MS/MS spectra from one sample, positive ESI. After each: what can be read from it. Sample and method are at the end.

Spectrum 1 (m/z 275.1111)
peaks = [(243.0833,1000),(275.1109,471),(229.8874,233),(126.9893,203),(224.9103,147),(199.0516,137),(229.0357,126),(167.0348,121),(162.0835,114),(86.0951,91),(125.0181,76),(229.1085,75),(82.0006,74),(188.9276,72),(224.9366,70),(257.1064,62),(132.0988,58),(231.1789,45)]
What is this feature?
Unknown. RT = 374 s

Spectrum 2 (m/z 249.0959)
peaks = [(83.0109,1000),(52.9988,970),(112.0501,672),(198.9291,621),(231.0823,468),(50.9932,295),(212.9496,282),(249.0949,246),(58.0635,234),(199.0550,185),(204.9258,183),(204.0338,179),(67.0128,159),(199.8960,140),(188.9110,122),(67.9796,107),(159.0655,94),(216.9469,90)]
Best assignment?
No annotation. RT = 252 s

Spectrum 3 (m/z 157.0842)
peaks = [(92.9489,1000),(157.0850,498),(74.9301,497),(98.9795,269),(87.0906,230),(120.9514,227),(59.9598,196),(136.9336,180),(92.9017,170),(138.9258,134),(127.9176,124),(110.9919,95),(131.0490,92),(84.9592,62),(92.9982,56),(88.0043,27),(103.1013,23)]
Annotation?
Not annotated. RT = 249 s

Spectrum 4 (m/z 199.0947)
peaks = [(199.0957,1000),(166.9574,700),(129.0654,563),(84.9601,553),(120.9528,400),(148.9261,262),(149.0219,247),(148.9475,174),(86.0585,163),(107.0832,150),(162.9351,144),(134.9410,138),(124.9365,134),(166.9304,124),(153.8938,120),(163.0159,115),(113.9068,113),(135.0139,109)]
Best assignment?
Not annotated. RT = 353 s

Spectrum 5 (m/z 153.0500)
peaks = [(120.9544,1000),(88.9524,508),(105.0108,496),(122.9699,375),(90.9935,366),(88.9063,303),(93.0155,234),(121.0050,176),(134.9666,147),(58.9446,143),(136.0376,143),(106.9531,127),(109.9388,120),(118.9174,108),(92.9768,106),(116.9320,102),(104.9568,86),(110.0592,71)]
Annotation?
No annotation. RT = 296 s

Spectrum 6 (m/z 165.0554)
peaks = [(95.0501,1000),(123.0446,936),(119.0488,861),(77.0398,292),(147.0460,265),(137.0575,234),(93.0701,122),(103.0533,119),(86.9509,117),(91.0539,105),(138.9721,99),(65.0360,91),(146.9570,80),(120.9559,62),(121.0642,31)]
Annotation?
The ion is C9H9O3+. RT = 171 s.
Fragment ions: 123.0446 = C7H7O2+ (C2H2O lost); 119.0488 = C8H7O+ (CH2O2 lost); 103.0533 = C8H7+ (CH2O3 lost); 95.0501 = C6H7O+ (C3H2O2 lost); 93.0701 = C7H9+ (C2O3 lost); 91.0539 = C7H7+ (C2H2O3 lost); 77.0398 = C6H5+ (C3H4O3 lost)

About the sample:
Organism or sample type: Mus musculus
Instrument: 6545 Q-TOF LC/MS
Study design: Bronchoalveolar lavage fluid from mice with or without induced acute respiratory distress syndrome (ARDS) was profiled by untargeted LC-MS/MS. ARDS mice received sham, LPS, or engineered extracellular vesicles (IL4 or IL10) treatments, compared with healthy controls.
Material: bronchoalveolar lavage fluid
Latitude and longitude as deposited: 40.00 N, 83.02 W
Extract: chloroform-methanol-water (1:3:1)
Treatment: ARDS, engineered EVs (IL10)
Health: ARDS
Title: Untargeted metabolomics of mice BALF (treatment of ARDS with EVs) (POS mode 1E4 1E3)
